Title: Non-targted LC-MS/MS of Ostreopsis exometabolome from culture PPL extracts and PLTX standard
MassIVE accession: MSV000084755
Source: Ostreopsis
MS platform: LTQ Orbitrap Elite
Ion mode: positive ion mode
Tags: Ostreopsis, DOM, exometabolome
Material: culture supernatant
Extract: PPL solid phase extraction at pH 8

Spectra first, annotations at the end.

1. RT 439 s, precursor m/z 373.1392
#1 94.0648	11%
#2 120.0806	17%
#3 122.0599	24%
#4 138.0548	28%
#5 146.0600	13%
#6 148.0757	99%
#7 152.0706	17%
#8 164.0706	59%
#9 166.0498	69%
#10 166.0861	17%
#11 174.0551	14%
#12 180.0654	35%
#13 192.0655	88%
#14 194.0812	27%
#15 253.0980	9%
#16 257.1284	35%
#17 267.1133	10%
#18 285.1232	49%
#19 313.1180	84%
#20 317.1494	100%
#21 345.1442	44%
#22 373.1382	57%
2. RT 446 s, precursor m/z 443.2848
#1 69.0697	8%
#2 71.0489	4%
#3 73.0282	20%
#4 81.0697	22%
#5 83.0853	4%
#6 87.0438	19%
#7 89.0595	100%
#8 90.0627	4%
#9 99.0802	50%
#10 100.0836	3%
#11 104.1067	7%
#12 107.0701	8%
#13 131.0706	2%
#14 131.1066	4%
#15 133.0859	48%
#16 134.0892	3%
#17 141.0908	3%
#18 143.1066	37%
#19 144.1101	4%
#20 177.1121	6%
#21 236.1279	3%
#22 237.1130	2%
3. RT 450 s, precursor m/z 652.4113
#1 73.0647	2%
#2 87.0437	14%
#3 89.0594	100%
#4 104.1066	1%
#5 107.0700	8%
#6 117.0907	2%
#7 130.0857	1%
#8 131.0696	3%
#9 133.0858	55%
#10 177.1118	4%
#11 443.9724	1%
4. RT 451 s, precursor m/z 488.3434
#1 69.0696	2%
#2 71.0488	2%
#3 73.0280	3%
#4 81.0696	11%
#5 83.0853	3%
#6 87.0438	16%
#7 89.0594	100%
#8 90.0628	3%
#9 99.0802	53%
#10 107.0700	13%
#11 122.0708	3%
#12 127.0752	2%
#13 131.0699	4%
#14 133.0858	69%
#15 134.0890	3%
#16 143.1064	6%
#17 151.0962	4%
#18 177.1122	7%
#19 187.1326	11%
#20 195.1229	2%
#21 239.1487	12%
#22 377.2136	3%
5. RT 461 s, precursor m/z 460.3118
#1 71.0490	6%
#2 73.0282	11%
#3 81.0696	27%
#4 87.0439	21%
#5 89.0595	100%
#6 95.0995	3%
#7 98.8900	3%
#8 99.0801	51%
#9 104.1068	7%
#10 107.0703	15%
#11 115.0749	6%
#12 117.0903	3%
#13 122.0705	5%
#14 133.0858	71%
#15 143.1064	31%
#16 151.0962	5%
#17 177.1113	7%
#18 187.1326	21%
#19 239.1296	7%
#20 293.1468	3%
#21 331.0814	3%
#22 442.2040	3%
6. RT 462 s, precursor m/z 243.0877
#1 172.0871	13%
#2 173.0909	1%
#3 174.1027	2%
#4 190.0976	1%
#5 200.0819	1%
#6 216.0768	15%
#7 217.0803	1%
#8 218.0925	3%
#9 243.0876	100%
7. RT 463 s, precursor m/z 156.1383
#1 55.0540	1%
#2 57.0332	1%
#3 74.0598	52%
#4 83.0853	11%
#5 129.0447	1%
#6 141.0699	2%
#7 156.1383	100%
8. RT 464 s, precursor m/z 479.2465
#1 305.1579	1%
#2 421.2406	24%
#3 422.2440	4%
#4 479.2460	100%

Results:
1 (373.1392): Best ion formula, uncertain: C19H21N2O6+.
Annotated peaks: 94.0648 = C6H8N+ | 120.0806 = C8H10N+ | 122.0599 = C7H8NO+ | 138.0548 = C7H8NO2+ | 146.0600 = C9H8NO+ | 148.0757 = C9H10NO+ | 152.0706 = C8H10NO2+ | 164.0706 = C9H10NO2+ | 166.0498 = C8H8NO3+ | 166.0861 = C9H12NO2+ | 174.0551 = C10H8NO2+ | 180.0654 = C9H10NO3+ | 192.0655 = C10H10NO3+ | 194.0812 = C10H12NO3+ | 257.1284 = C15H17N2O2+ | 267.1133 = C16H15N2O2+ | 285.1232 = C16H17N2O3+ loss of C3H4O3 | 313.1180 = C17H17N2O4+ loss of C2H4O2 | 317.1494 = C17H21N2O4+ loss of C2O2 | 345.1442 = C18H21N2O5+ loss of CO | 373.1382 = C19H21N2O6+ precursor
2 (443.2848): C20H43O10+; most likely C20H42O10 as [M+H]+. No structure assigned.
Ranked candidates for C20H42O10 [M+H]+: CCC(CO)(COCCOCCOCCO)COCCOCCOCCOCCO (in silico) (0.08) | CCC(COCCOCCO)(COCCOCCO)COCCOCCOCCO (0.07) | CCC(O)COCCOCCOCCOCCOCCOCCOCCOCCO (0.04) | OCCOCCOCCOCCOCCCCC(O)COCCOCCOCCO (in silico) (0.03) | none of these (0.78)
Annotated peaks: 69.0697 = C5H9+ | 71.0489 = C4H7O+ | 73.0282 = C3H5O2+ | 81.0697 = C6H9+ | 87.0438 = C4H7O2+ | 89.0595 = C4H9O2+ | 99.0802 = C6H11O+ | 107.0701 = C4H11O3+ | 131.1066 = C7H15O2+ | 133.0859 = C6H13O3+ | 143.1066 = C8H15O2+ | 177.1121 = C8H17O4+
3 (652.4113): Tentative: HO-PEG14-OH (C28H58O15, [M+NH4]+), OCCOCCOCCOCCOCCOCCOCCOCCOCCOCCOCCOCCOCCOCCO, or a close isomer.
Annotated peaks: 73.0647 = C4H9O+ | 87.0437 = C4H7O2+ | 89.0594 = C4H9O2+ | 117.0907 = C6H13O2+ | 131.0696 = C6H11O3+ | 133.0858 = C6H13O3+ | 177.1118 = C8H17O4+
4 (488.3434): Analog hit: undecaethylene glycol | OCCOCCOCCOCCOCCOCCOCCOCCOCCOCCOCCO | [M+NH4]+ | delta -31.9898 | -O2. Likely C22H46O10, observed as [M+NH4]+. Treat the relationship as a lead only.
Annotated peaks: 87.0438 = C4H7O2+ | 89.0594 = C4H9O2+ | 99.0802 = C6H11O+ | 131.0699 = C6H11O3+ | 133.0858 = C6H13O3+ | 143.1064 = C8H15O2+ | 177.1122 = C8H17O4+ | 239.1487 = C10H23O6+
5 (460.3118): C20H46NO10+; most likely C20H42O10 as [M+NH4]+. No structure assigned.
Annotated peaks: 71.0490 = C4H7O+ | 73.0282 = C3H5O2+ | 81.0696 = C6H9+ | 87.0439 = C4H7O2+ | 89.0595 = C4H9O2+ | 99.0801 = C6H11O+ | 107.0703 = C4H11O3+ | 115.0749 = C6H11O2+ | 133.0858 = C6H13O3+ | 143.1064 = C8H15O2+ | 151.0962 = C6H15O4+ | 177.1113 = C8H17O4+ | 187.1326 = C10H19O3+
6 (243.0877): [M+H]+ of lumichrome (C12H10N4O2); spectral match. c12nc3cc(C)c(C)cc3nc1c(=O)[nH]c(=O)[nH]2 Stereochemistry is not determined.
Annotated peaks: 172.0871 = C10H10N3+ loss of C2HNO2 | 200.0819 = C11H10N3O+ loss of HNCO | 216.0768 = C11H10N3O2+ loss of HCN | 243.0876 = C12H11N4O2+ precursor
7 (156.1383): C9H18NO+; most likely C9H17NO as [M+H]+. No structure assigned.
Ranked candidates for C9H17NO [M+H]+: N-cyclohexylpropanamide, CCC(=O)NC1CCCCC1 (0.48) | none of these (0.52)
Annotated peaks: 74.0598 = C3H8NO+ loss of C6H10 | 83.0853 = C6H11+ loss of C3H7NO | 156.1383 = C9H18NO+ precursor
8 (479.2465): C20H40NaO11+; most likely C20H40O11 as [M+Na]+. No structure assigned. Another ion of the same compound would help confirm this.
Annotated peaks: 421.2406 = C18H38NaO9+ loss of C2H2O2 | 479.2460 = C20H40NaO11+ precursor
